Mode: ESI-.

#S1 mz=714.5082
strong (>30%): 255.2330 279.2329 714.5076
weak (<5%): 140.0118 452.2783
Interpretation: phosphatidylethanolamine; PE 16:0_18:2; C39H74NO8P; [M-H]-. Chain lengths come from the fragments; sn-positions and double-bond positions are open.
Assigned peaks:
- 714.5076 precursor
- 452.2783 C21H43NO7P-
- 279.2329 C18H31O2-
- 255.2330 C16H31O2-

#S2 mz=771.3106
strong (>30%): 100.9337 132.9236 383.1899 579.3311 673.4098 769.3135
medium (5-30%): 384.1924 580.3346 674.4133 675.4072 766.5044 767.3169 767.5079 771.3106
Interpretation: Not annotated.

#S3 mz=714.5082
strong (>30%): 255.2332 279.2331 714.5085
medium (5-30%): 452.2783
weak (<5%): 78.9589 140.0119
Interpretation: [M-H]- of PE 16:0_18:2, C39H74NO8P (rule-based lipid annotation).
Assigned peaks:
- 714.5085 precursor
- 452.2783 C21H43NO7P-
- 279.2331 C18H31O2-
- 255.2332 C16H31O2-

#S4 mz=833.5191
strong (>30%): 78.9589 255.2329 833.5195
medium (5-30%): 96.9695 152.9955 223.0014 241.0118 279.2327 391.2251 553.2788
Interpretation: Head-group and chain ions give phosphatidylinositol: PI 16:0_18:2, C43H79O13P, [M-H]-. Chain lengths come from the fragments; sn-positions and double-bond positions are open.
Assigned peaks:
- 833.5195 precursor
- 553.2788 C25H46O11P-
- 391.2251 C19H36O6P-
- 279.2327 C18H31O2-
- 255.2329 C16H31O2-
- 241.0118 C6H10O8P-
- 223.0014 C6H8O7P-
- 152.9955 C3H6O5P-
- 96.9695 H2O4P-
- 78.9589 O3P-

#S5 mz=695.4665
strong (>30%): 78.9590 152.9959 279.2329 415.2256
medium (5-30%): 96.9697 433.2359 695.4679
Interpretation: phosphatidic acid; PA 18:2_18:2; C39H69O8P; [M-H]-.
Assigned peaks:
- 695.4679 precursor
- 433.2359 C21H38O7P-
- 415.2256 C21H36O6P-
- 279.2329 C18H31O2-
- 152.9959 C3H6O5P-
- 96.9697 H2O4P-
- 78.9590 O3P-

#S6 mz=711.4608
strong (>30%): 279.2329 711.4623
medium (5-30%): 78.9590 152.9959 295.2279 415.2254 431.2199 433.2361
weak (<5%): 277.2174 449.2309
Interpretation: Ion formula C39H68O9P-; adduct and structure open. Likely class: Glycerophospholipids. Confidence 1.00.
Assigned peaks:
- 711.4623 precursor
- 449.2309 C21H38O8P-
- 433.2361 C21H38O7P-
- 431.2199 C21H36O7P-
- 415.2254 C21H36O6P-
- 295.2279 C18H31O3-
- 279.2329 C18H31O2-
- 277.2174 C18H29O2-
- 152.9959 C3H6O5P-
- 78.9590 O3P-

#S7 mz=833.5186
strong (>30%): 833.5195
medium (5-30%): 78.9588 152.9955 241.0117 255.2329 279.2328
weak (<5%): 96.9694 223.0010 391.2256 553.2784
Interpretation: [M-H]- of PI 16:0_18:2, C43H79O13P (rule-based lipid annotation). Chain lengths come from the fragments; sn-positions and double-bond positions are open.
Assigned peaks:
- 833.5195 precursor
- 553.2784 C25H46O11P-
- 391.2256 C19H36O6P-
- 279.2328 C18H31O2-
- 255.2329 C16H31O2-
- 241.0117 C6H10O8P-
- 223.0010 C6H8O7P-
- 152.9955 C3H6O5P-
- 96.9694 H2O4P-
- 78.9588 O3P-

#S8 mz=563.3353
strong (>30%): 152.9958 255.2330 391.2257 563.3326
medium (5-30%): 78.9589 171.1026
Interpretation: Ion formula C28H52O9P-; adduct and structure open. Likely class: Glycerophospholipids. Confidence 1.00.
Assigned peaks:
- 563.3326 precursor
- 391.2257 C19H36O6P-
- 255.2330 C16H31O2-
- 171.1026 C9H15O3-
- 152.9958 C3H6O5P-
- 78.9589 O3P-

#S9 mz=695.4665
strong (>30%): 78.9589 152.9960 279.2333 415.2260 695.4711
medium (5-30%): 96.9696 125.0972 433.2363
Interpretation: PA 18:2_18:2, C39H69O8P, [M-H]-; phosphatidic acid by its class-specific fragments. Double-bond positions are not determined.
Assigned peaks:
- 695.4711 precursor
- 433.2363 C21H38O7P-
- 415.2260 C21H36O6P-
- 279.2333 C18H31O2-
- 152.9960 C3H6O5P-
- 125.0972 C8H13O-
- 96.9696 H2O4P-
- 78.9589 O3P-

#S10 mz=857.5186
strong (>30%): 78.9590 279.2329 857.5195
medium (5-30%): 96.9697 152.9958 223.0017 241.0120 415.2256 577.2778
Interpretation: phosphatidylinositol; PI 18:2_18:2; C45H79O13P; [M-H]-.
Assigned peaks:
- 857.5195 precursor
- 577.2778 C27H46O11P-
- 415.2256 C21H36O6P-
- 279.2329 C18H31O2-
- 241.0120 C6H10O8P-
- 223.0017 C6H8O7P-
- 152.9958 C3H6O5P-
- 96.9697 H2O4P-
- 78.9590 O3P-

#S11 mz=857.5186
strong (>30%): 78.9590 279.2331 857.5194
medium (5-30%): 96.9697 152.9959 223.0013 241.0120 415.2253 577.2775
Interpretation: PI 18:2_18:2, C45H79O13P, [M-H]-; phosphatidylinositol by its class-specific fragments.
Assigned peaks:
- 857.5194 precursor
- 577.2775 C27H46O11P-
- 415.2253 C21H36O6P-
- 279.2331 C18H31O2-
- 241.0120 C6H10O8P-
- 223.0013 C6H8O7P-
- 152.9959 C3H6O5P-
- 96.9697 H2O4P-
- 78.9590 O3P-

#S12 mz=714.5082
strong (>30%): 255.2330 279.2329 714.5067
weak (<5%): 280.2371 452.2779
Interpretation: Ion C39H73NO8P-, likely [M-H]- of C39H74NO8P; structure open. Likely class: Glycerophospholipids. Confidence 1.00.
Assigned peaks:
- 714.5067 precursor
- 452.2779 C21H43NO7P-
- 279.2329 C18H31O2-
- 255.2330 C16H31O2-

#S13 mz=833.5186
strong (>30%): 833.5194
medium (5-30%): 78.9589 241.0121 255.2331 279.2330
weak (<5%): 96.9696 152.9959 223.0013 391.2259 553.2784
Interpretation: Head-group and chain ions give phosphatidylinositol: PI 16:0_18:2, C43H79O13P, [M-H]-.
Assigned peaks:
- 833.5194 precursor
- 553.2784 C25H46O11P-
- 391.2259 C19H36O6P-
- 279.2330 C18H31O2-
- 255.2331 C16H31O2-
- 241.0121 C6H10O8P-
- 223.0013 C6H8O7P-
- 152.9959 C3H6O5P-
- 96.9696 H2O4P-
- 78.9589 O3P-

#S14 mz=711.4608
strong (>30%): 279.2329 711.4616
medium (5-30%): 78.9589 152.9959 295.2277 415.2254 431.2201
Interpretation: Ion formula C39H68O9P-; adduct and structure open. Likely class: Glycerophospholipids. Confidence 1.00.
Assigned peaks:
- 711.4616 precursor
- 431.2201 C21H36O7P-
- 415.2254 C21H36O6P-
- 295.2277 C18H31O3-
- 279.2329 C18H31O2-
- 152.9959 C3H6O5P-
- 78.9589 O3P-

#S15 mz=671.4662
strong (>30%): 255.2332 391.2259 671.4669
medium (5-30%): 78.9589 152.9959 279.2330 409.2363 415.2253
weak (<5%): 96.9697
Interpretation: [M-H]- of PA 16:0_18:2, C37H69O8P (rule-based lipid annotation).
Assigned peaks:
- 671.4669 precursor
- 415.2253 C21H36O6P-
- 409.2363 C19H38O7P-
- 391.2259 C19H36O6P-
- 279.2330 C18H31O2-
- 255.2332 C16H31O2-
- 152.9959 C3H6O5P-
- 96.9697 H2O4P-
- 78.9589 O3P-

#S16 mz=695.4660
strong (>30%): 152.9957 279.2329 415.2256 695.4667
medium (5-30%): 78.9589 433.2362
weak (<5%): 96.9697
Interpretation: Lipid: PA 18:2_18:2 (C39H69O8P, [M-H]-). Chain lengths come from the fragments; sn-positions and double-bond positions are open.
Assigned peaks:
- 695.4667 precursor
- 433.2362 C21H38O7P-
- 415.2256 C21H36O6P-
- 279.2329 C18H31O2-
- 152.9957 C3H6O5P-
- 78.9589 O3P-

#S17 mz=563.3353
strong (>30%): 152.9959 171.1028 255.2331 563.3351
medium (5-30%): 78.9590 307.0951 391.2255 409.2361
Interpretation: Ion formula C28H52O9P-; adduct and structure open. Likely class: Glycerophospholipids. Confidence 1.00.
Assigned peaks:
- 563.3351 precursor
- 409.2361 C19H38O7P-
- 391.2255 C19H36O6P-
- 307.0951 C12H20O7P-
- 255.2331 C16H31O2-
- 171.1028 C9H15O3-
- 152.9959 C3H6O5P-
- 78.9590 O3P-

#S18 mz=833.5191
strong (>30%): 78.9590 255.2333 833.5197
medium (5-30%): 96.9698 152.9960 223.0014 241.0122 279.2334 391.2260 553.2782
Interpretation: [M-H]- of PI 16:0_18:2, C43H79O13P (rule-based lipid annotation). Chain lengths come from the fragments; sn-positions and double-bond positions are open.
Assigned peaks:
- 833.5197 precursor
- 553.2782 C25H46O11P-
- 391.2260 C19H36O6P-
- 279.2334 C18H31O2-
- 255.2333 C16H31O2-
- 241.0122 C6H10O8P-
- 223.0014 C6H8O7P-
- 152.9960 C3H6O5P-
- 96.9698 H2O4P-
- 78.9590 O3P-

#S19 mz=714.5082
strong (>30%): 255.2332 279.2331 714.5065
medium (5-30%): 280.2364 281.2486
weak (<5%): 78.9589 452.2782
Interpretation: Ion C39H73NO8P-, likely [M-H]- of C39H74NO8P; structure open. Confidence 1.00.
Assigned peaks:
- 714.5065 precursor
- 452.2782 C21H43NO7P-
- 281.2486 C18H33O2-
- 279.2331 C18H31O2-
- 255.2332 C16H31O2-
- 78.9589 O3P-

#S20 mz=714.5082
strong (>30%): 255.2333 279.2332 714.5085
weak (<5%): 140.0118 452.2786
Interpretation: Lipid: PE 16:0_18:2 (C39H74NO8P, [M-H]-). Chain lengths come from the fragments; sn-positions and double-bond positions are open.
Assigned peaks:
- 714.5085 precursor
- 452.2786 C21H43NO7P-
- 279.2332 C18H31O2-
- 255.2333 C16H31O2-

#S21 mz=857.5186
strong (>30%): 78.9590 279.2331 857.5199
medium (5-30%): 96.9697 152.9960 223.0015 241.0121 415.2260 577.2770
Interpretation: phosphatidylinositol; PI 18:2_18:2; C45H79O13P; [M-H]-. Chain lengths come from the fragments; sn-positions and double-bond positions are open.
Assigned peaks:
- 857.5199 precursor
- 577.2770 C27H46O11P-
- 415.2260 C21H36O6P-
- 279.2331 C18H31O2-
- 241.0121 C6H10O8P-
- 223.0015 C6H8O7P-
- 152.9960 C3H6O5P-
- 96.9697 H2O4P-
- 78.9590 O3P-

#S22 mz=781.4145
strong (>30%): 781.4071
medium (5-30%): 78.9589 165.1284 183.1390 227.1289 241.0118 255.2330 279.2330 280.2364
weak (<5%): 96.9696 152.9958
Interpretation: No confident match or formula.

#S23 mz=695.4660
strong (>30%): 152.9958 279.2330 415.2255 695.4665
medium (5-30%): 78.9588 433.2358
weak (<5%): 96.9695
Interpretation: Head-group and chain ions give phosphatidic acid: PA 18:2_18:2, C39H69O8P, [M-H]-. Chain lengths come from the fragments; sn-positions and double-bond positions are open.
Assigned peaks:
- 695.4665 precursor
- 433.2358 C21H38O7P-
- 415.2255 C21H36O6P-
- 279.2330 C18H31O2-
- 152.9958 C3H6O5P-
- 78.9588 O3P-

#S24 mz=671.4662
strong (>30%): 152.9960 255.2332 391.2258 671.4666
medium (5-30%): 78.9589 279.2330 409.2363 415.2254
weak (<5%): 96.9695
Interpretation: Fragments are those of a phosphatidic acid. Mass fits PA 16:0_18:2, C37H69O8P, as [M-H]-. Chain lengths come from the fragments; sn-positions and double-bond positions are open.
Assigned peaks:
- 671.4666 precursor
- 415.2254 C21H36O6P-
- 409.2363 C19H38O7P-
- 391.2258 C19H36O6P-
- 279.2330 C18H31O2-
- 255.2332 C16H31O2-
- 152.9960 C3H6O5P-
- 96.9695 H2O4P-
- 78.9589 O3P-

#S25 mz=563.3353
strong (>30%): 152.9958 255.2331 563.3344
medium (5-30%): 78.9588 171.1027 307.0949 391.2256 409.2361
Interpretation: Ion formula C28H52O9P-; adduct and structure open. Likely class: Glycerophospholipids. Confidence 1.00.
Assigned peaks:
- 563.3344 precursor
- 409.2361 C19H38O7P-
- 391.2256 C19H36O6P-
- 307.0949 C12H20O7P-
- 255.2331 C16H31O2-
- 171.1027 C9H15O3-
- 152.9958 C3H6O5P-
- 78.9588 O3P-

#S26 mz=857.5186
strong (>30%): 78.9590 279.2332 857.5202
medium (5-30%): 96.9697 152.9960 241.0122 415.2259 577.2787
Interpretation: Head-group and chain ions give phosphatidylinositol: PI 18:2_18:2, C45H79O13P, [M-H]-. Chain lengths come from the fragments; sn-positions and double-bond positions are open.
Assigned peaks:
- 857.5202 precursor
- 577.2787 C27H46O11P-
- 415.2259 C21H36O6P-
- 279.2332 C18H31O2-
- 241.0122 C6H10O8P-
- 152.9960 C3H6O5P-
- 96.9697 H2O4P-
- 78.9590 O3P-

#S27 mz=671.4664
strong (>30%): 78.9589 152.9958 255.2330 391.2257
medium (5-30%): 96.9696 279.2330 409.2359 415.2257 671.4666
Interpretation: Fragments are those of a phosphatidic acid. Mass fits PA 16:0_18:2, C37H69O8P, as [M-H]-.
Assigned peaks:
- 671.4666 precursor
- 415.2257 C21H36O6P-
- 409.2359 C19H38O7P-
- 391.2257 C19H36O6P-
- 279.2330 C18H31O2-
- 255.2330 C16H31O2-
- 152.9958 C3H6O5P-
- 96.9696 H2O4P-
- 78.9589 O3P-

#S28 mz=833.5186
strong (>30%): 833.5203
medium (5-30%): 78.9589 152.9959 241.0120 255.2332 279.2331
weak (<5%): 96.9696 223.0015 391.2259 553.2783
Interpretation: PI 16:0_18:2, C43H79O13P, [M-H]-; phosphatidylinositol by its class-specific fragments.
Assigned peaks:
- 833.5203 precursor
- 553.2783 C25H46O11P-
- 391.2259 C19H36O6P-
- 279.2331 C18H31O2-
- 255.2332 C16H31O2-
- 241.0120 C6H10O8P-
- 223.0015 C6H8O7P-
- 152.9959 C3H6O5P-
- 96.9696 H2O4P-
- 78.9589 O3P-

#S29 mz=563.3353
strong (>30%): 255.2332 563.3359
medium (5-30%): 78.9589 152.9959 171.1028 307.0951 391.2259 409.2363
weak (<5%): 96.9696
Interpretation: Ion formula C28H52O9P-; adduct and structure open. Likely class: Glycerophospholipids. Confidence 1.00.
Assigned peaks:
- 563.3359 precursor
- 409.2363 C19H38O7P-
- 391.2259 C19H36O6P-
- 307.0951 C12H20O7P-
- 255.2332 C16H31O2-
- 171.1028 C9H15O3-
- 152.9959 C3H6O5P-
- 96.9696 H2O4P-
- 78.9589 O3P-

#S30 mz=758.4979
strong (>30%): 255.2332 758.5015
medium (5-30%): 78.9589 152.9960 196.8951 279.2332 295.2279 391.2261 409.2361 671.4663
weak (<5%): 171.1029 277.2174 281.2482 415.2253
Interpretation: phosphatidylserine; PS 16:0_18:2; C40H74NO10P; [M-H]-. Double-bond positions are not determined.
Assigned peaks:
- 758.5015 precursor
- 671.4663 C37H68O8P-
- 415.2253 C21H36O6P-
- 409.2361 C19H38O7P-
- 391.2261 C19H36O6P-
- 295.2279 C18H31O3-
- 281.2482 C18H33O2-
- 279.2332 C18H31O2-
- 277.2174 C18H29O2-
- 255.2332 C16H31O2-
- 171.1029 C9H15O3-
- 152.9960 C3H6O5P-
- 78.9589 O3P-
